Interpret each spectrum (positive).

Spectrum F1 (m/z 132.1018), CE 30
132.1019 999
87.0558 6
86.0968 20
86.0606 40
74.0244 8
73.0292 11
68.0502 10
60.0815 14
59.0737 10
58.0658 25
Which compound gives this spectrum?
Ion formula C6H14NO2+; adduct and structure open. RT = 88 s.
Structure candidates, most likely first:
- 0.16 Alanine betaine, CC(C(=O)[O-])[N+](C)(C)C as [M+H]+
- 0.05 Beta-alanine betaine, C[N+](C)(C)CCC(=O)[O-] as [M+H]+
- 0.03 (3-hydroxy-2-oxopropyl)-trimethylazanium, C[N+](C)(C)CC(=O)CO as [M]+
- 0.76 none of these
Peak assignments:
- m/z 132.1019 precursor
- m/z 86.0968 C5H12N+ (loss of CH2O2)
- m/z 86.0606 C4H8NO+ (loss of C2H6O)
- m/z 74.0244 C2H4NO2+ (loss of C4H10)
- m/z 73.0292 C3H5O2+ (loss of C3H9N)
- m/z 68.0502 C4H6N+ (loss of C2H8O2)
- m/z 60.0815 C3H10N+ (loss of C3H4O2)
- m/z 58.0658 C3H8N+ (loss of C3H6O2)

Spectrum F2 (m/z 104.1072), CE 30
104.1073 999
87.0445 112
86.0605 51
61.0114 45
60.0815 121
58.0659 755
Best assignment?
Ion formula C5H14NO+; adduct and structure open. Class: Organonitrogen compounds. RT = 137 s.
Peak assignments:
- m/z 104.1073 precursor
- m/z 60.0815 C3H10N+ (loss of C2H4O)
- m/z 58.0659 C3H8N+ (loss of C2H6O)

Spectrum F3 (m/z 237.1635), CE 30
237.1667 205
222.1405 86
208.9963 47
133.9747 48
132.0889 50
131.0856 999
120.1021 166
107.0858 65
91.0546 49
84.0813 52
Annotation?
Ion formula C18H21+; adduct and structure open. RT = 117 s.
Peak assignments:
- m/z 237.1667 precursor
- m/z 131.0856 C10H11+ (loss of C8H10)
- m/z 107.0858 C8H11+ (loss of C10H10)
- m/z 91.0546 C7H7+ (loss of C11H14)

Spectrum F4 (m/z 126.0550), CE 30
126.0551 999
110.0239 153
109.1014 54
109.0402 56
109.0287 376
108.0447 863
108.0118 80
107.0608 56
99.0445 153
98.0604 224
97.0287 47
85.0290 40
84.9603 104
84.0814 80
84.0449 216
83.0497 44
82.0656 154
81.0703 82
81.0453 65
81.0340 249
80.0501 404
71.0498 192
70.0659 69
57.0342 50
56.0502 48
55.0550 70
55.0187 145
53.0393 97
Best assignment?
Ion formula C6H8NO2+; adduct and structure open. RT = 136 s.
Peak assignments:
- m/z 126.0551 precursor
- m/z 110.0239 C5H4NO2+ (loss of CH4)
- m/z 109.0287 C6H5O2+ (loss of NH3)
- m/z 108.0447 C6H6NO+ (loss of H2O)
- m/z 99.0445 C5H7O2+ (loss of HCN)
- m/z 98.0604 C5H8NO+ (loss of CO)
- m/z 97.0287 C5H5O2+ (loss of CH3N)
- m/z 85.0290 C4H5O2+ (loss of C2H3N)
- m/z 84.0449 C4H6NO+ (loss of C2H2O)
- m/z 83.0497 C5H7O+ (loss of HNCO)
- m/z 82.0656 C5H8N+ (loss of CO2)
- m/z 81.0340 C5H5O+ (loss of CH3NO)
- m/z 80.0501 C5H6N+ (loss of CH2O2)
- m/z 71.0498 C4H7O+ (loss of C2HNO)
- m/z 70.0659 C4H8N+ (loss of C2O2)
- m/z 57.0342 C3H5O+ (loss of C3H3NO)
- m/z 56.0502 C3H6N+ (loss of C3H2O2)
- m/z 55.0550 C4H7+ (loss of C2HNO2)
- m/z 55.0187 C3H3O+ (loss of C3H5NO)
- m/z 53.0393 C4H5+ (loss of C2H3NO2)

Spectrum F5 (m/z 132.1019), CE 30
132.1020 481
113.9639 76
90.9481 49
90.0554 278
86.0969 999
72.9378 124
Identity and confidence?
C6H14NO2+; most likely C6H13NO2 as [M+H]+. No structure assigned. Class: Carboxylic acids and derivatives. RT = 112 s.
Structure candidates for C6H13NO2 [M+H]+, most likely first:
- 0.27 Leucine, CC(C)CC(N)C(=O)O
- 0.06 Isoleucine, CCC(C)C(N)C(=O)O
- 0.67 none of these
Peak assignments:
- m/z 132.1020 precursor
- m/z 90.0554 C3H8NO2+ (loss of C3H6)
- m/z 86.0969 C5H12N+ (loss of CH2O2)

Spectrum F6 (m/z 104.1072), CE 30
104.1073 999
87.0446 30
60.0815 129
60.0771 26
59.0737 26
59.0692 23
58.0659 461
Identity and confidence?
Ion formula C5H14NO+; adduct and structure open. Class: Organonitrogen compounds. RT = 82 s.
Peak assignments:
- m/z 104.1073 precursor
- m/z 60.0815 C3H10N+ (loss of C2H4O)
- m/z 58.0659 C3H8N+ (loss of C2H6O)

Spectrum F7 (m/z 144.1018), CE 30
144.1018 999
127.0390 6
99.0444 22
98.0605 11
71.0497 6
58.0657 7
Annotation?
Ion formula C7H14NO2+; adduct and structure open. RT = 89 s.
Peak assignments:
- m/z 144.1018 precursor
- m/z 99.0444 C5H7O2+ (loss of C2H7N)
- m/z 98.0605 C5H8NO+ (loss of C2H6O)
- m/z 71.0497 C4H7O+ (loss of C3H7NO)
- m/z 58.0657 C3H8N+ (loss of C4H6O2)

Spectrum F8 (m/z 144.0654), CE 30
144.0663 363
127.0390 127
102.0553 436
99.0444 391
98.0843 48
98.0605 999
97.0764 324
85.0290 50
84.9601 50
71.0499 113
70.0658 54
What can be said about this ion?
Ion formula C6H10NO3+; adduct and structure open. RT = 99 s.
Structure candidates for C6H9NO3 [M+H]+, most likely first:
- 0.09 NC(=O)CC=CCC(=O)O (in silico)
- 0.06 CC(=O)C=CC(N)C(=O)O
- 0.05 O=C1CCCC(C(=O)O)N1
- 0.80 none of these
Peak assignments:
- m/z 144.0663 precursor
- m/z 127.0390 C6H7O3+ (loss of NH3)
- m/z 102.0553 C4H8NO2+ (loss of C2H2O)
- m/z 99.0444 C5H7O2+ (loss of CH3NO)
- m/z 98.0605 C5H8NO+ (loss of CH2O2)
- m/z 85.0290 C4H5O2+ (loss of C2H5NO)
- m/z 71.0499 C4H7O+ (loss of C2H3NO2)
- m/z 70.0658 C4H8N+ (loss of C2H2O3)

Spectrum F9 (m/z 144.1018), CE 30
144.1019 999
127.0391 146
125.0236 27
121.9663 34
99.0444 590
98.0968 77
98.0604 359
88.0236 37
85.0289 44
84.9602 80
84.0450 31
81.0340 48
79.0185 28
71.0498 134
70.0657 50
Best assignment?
Ion formula C7H14NO2+; adduct and structure open. RT = 137 s.
Peak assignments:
- m/z 144.1019 precursor
- m/z 99.0444 C5H7O2+ (loss of C2H7N)
- m/z 98.0968 C6H12N+ (loss of CH2O2)
- m/z 98.0604 C5H8NO+ (loss of C2H6O)
- m/z 85.0289 C4H5O2+ (loss of C3H9N)
- m/z 84.0450 C4H6NO+ (loss of C3H8O)
- m/z 81.0340 C5H5O+ (loss of C2H9NO)
- m/z 79.0185 C5H3O+ (loss of C2H11NO)
- m/z 71.0498 C4H7O+ (loss of C3H7NO)
- m/z 70.0657 C4H8N+ (loss of C3H6O2)

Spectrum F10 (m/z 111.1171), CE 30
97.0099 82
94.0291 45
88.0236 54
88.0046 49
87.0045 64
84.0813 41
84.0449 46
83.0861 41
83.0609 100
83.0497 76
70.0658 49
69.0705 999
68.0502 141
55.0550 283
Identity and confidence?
Ion formula C8H15+; adduct and structure open. RT = 139 s.
Peak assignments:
- m/z 83.0861 C6H11+ (loss of C2H4)
- m/z 69.0705 C5H9+ (loss of C3H6)
- m/z 55.0550 C4H7+ (loss of C4H8)

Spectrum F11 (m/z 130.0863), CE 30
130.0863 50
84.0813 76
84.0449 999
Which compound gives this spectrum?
Ion formula C6H12NO2+; adduct and structure open. RT = 114 s.
Peak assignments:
- m/z 130.0863 precursor
- m/z 84.0813 C5H10N+ (loss of CH2O2)
- m/z 84.0449 C4H6NO+ (loss of C2H6O)

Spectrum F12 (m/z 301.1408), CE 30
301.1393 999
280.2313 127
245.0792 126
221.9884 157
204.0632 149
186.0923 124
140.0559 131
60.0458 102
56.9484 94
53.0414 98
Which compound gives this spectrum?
Unknown. RT = 130 s

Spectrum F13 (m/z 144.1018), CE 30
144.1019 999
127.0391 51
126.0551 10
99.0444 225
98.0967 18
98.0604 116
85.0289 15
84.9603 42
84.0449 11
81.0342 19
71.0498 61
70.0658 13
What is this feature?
Ion formula C7H14NO2+; adduct and structure open. RT = 113 s.
Peak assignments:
- m/z 144.1019 precursor
- m/z 99.0444 C5H7O2+ (loss of C2H7N)
- m/z 98.0967 C6H12N+ (loss of CH2O2)
- m/z 98.0604 C5H8NO+ (loss of C2H6O)
- m/z 85.0289 C4H5O2+ (loss of C3H9N)
- m/z 84.0449 C4H6NO+ (loss of C3H8O)
- m/z 81.0342 C5H5O+ (loss of C2H9NO)
- m/z 71.0498 C4H7O+ (loss of C3H7NO)
- m/z 70.0658 C4H8N+ (loss of C3H6O2)

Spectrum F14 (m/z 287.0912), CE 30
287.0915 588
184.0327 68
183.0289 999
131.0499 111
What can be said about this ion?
C16H15O5+; most likely C16H14O5 as [M+H]+. No structure assigned. RT = 138 s.
Peak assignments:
- m/z 287.0915 precursor
- m/z 183.0289 C8H7O5+ (loss of C8H8)
- m/z 131.0499 C9H7O+ (loss of C7H8O4)

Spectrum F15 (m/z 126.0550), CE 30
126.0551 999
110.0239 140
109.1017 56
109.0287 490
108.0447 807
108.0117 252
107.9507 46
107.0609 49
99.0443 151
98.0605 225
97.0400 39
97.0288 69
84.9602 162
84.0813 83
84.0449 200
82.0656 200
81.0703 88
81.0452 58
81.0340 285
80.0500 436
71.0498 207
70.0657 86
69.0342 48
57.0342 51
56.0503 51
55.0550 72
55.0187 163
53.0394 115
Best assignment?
Ion formula C6H8NO2+; adduct and structure open. RT = 113 s.
Peak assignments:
- m/z 126.0551 precursor
- m/z 110.0239 C5H4NO2+ (loss of CH4)
- m/z 109.0287 C6H5O2+ (loss of NH3)
- m/z 108.0447 C6H6NO+ (loss of H2O)
- m/z 99.0443 C5H7O2+ (loss of HCN)
- m/z 98.0605 C5H8NO+ (loss of CO)
- m/z 97.0288 C5H5O2+ (loss of CH3N)
- m/z 84.0449 C4H6NO+ (loss of C2H2O)
- m/z 82.0656 C5H8N+ (loss of CO2)
- m/z 81.0340 C5H5O+ (loss of CH3NO)
- m/z 80.0500 C5H6N+ (loss of CH2O2)
- m/z 71.0498 C4H7O+ (loss of C2HNO)
- m/z 70.0657 C4H8N+ (loss of C2O2)
- m/z 69.0342 C4H5O+ (loss of C2H3NO)
- m/z 57.0342 C3H5O+ (loss of C3H3NO)
- m/z 56.0503 C3H6N+ (loss of C3H2O2)
- m/z 55.0550 C4H7+ (loss of C2HNO2)
- m/z 55.0187 C3H3O+ (loss of C3H5NO)
- m/z 53.0394 C4H5+ (loss of C2H3NO2)

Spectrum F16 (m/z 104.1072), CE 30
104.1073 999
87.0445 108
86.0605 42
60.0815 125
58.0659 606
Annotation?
Ion formula C5H14NO+; adduct and structure open. Class: Organonitrogen compounds. RT = 113 s.
Peak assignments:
- m/z 104.1073 precursor
- m/z 60.0815 C3H10N+ (loss of C2H4O)
- m/z 58.0659 C3H8N+ (loss of C2H6O)

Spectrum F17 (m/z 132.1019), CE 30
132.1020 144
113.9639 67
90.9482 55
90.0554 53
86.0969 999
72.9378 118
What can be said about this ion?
C6H14NO2+; most likely C6H13NO2 as [M+H]+. No structure assigned. Class: Carboxylic acids and derivatives. RT = 136 s.
Structure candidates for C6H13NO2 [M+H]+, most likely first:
- 0.16 Leucine, CC(C)CC(N)C(=O)O
- 0.14 Isoleucine, CCC(C)C(N)C(=O)O
- 0.70 none of these
Peak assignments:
- m/z 132.1020 precursor
- m/z 90.0554 C3H8NO2+ (loss of C3H6)
- m/z 86.0969 C5H12N+ (loss of CH2O2)

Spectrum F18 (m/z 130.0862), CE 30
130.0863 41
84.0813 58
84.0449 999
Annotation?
Ion formula C6H12NO2+; adduct and structure open. RT = 138 s.
Peak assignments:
- m/z 130.0863 precursor
- m/z 84.0813 C5H10N+ (loss of CH2O2)
- m/z 84.0449 C4H6NO+ (loss of C2H6O)

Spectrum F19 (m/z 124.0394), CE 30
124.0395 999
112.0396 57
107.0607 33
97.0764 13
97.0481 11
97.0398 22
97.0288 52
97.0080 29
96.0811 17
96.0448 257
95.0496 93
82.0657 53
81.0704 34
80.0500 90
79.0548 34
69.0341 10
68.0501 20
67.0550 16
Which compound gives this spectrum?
Ion formula C6H6NO2+; adduct and structure open. RT = 114 s.
Structure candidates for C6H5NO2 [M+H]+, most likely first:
- 0.30 nicotinic acid, O=C(O)c1cccnc1
- 0.70 none of these
Peak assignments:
- m/z 124.0395 precursor
- m/z 97.0288 C5H5O2+ (loss of HCN)
- m/z 96.0448 C5H6NO+ (loss of CO)
- m/z 80.0500 C5H6N+ (loss of CO2)
- m/z 69.0341 C4H5O+ (loss of C2HNO)
- m/z 68.0501 C4H6N+ (loss of C2O2)

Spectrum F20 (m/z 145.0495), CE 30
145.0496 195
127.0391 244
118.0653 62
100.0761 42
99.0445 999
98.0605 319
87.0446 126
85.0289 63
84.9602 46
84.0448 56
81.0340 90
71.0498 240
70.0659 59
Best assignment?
Ion formula C6H9O4+; adduct and structure open. RT = 117 s.
Peak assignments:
- m/z 145.0496 precursor
- m/z 127.0391 C6H7O3+ (loss of H2O)
- m/z 99.0445 C5H7O2+ (loss of CH2O2)
- m/z 87.0446 C4H7O2+ (loss of C2H2O2)
- m/z 85.0289 C4H5O2+ (loss of C2H4O2)
- m/z 81.0340 C5H5O+ (loss of CH2O2 + H2O)
- m/z 71.0498 C4H7O+ (loss of C2H2O3)

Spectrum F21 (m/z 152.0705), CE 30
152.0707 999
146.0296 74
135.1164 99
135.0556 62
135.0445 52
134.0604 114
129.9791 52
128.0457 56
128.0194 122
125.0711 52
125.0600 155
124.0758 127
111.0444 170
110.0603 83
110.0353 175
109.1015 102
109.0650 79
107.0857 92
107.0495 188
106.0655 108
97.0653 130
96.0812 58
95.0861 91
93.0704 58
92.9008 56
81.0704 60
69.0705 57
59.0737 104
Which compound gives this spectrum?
Ion formula C8H10NO2+; adduct and structure open. RT = 106 s.
Peak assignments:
- m/z 152.0707 precursor
- m/z 135.0445 C8H7O2+ (loss of NH3)
- m/z 134.0604 C8H8NO+ (loss of H2O)
- m/z 125.0600 C7H9O2+ (loss of HCN)
- m/z 124.0758 C7H10NO+ (loss of CO)
- m/z 111.0444 C6H7O2+ (loss of C2H3N)
- m/z 110.0603 C6H8NO+ (loss of C2H2O)
- m/z 109.0650 C7H9O+ (loss of HNCO)
- m/z 107.0495 C7H7O+ (loss of CH3NO)
- m/z 106.0655 C7H8N+ (loss of CH2O2)
- m/z 97.0653 C6H9O+ (loss of C2HNO)
- m/z 96.0812 C6H10N+ (loss of C2O2)
- m/z 93.0704 C7H9+ (loss of CHNO2)
- m/z 81.0704 C6H9+ (loss of C2HNO2)
- m/z 69.0705 C5H9+ (loss of C3HNO2)

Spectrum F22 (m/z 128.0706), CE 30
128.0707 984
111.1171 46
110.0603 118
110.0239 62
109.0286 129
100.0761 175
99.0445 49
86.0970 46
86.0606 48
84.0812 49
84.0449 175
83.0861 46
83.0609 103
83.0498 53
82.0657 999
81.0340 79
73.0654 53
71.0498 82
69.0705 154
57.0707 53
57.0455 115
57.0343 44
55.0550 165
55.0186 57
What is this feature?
Ion formula C6H10NO2+; adduct and structure open. RT = 117 s.
Peak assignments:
- m/z 128.0707 precursor
- m/z 110.0603 C6H8NO+ (loss of H2O)
- m/z 100.0761 C5H10NO+ (loss of CO)
- m/z 99.0445 C5H7O2+ (loss of CH3N)
- m/z 86.0606 C4H8NO+ (loss of C2H2O)
- m/z 84.0812 C5H10N+ (loss of CO2)
- m/z 84.0449 C4H6NO+ (loss of C2H4O)
- m/z 83.0498 C5H7O+ (loss of CH3NO)
- m/z 82.0657 C5H8N+ (loss of CH2O2)
- m/z 81.0340 C5H5O+ (loss of CH5NO)
- m/z 73.0654 C4H9O+ (loss of C2HNO)
- m/z 71.0498 C4H7O+ (loss of C2H3NO)
- m/z 69.0705 C5H9+ (loss of CHNO2)
- m/z 57.0707 C4H9+ (loss of C2HNO2)
- m/z 57.0343 C3H5O+ (loss of C3H5NO)
- m/z 55.0550 C4H7+ (loss of C2H3NO2)
- m/z 55.0186 C3H3O+ (loss of C3H7NO)

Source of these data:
Sample origin: Mus musculus
Acquired on: Thermo Q Exactive Orbitrap
Treatment: unilateral ischemia-reperfusion (UIR)
Material: kidney
Time: day 21 after surgery
Strain: C57BL/6
Method: positive mode
This injection: surgery: UIR
Study: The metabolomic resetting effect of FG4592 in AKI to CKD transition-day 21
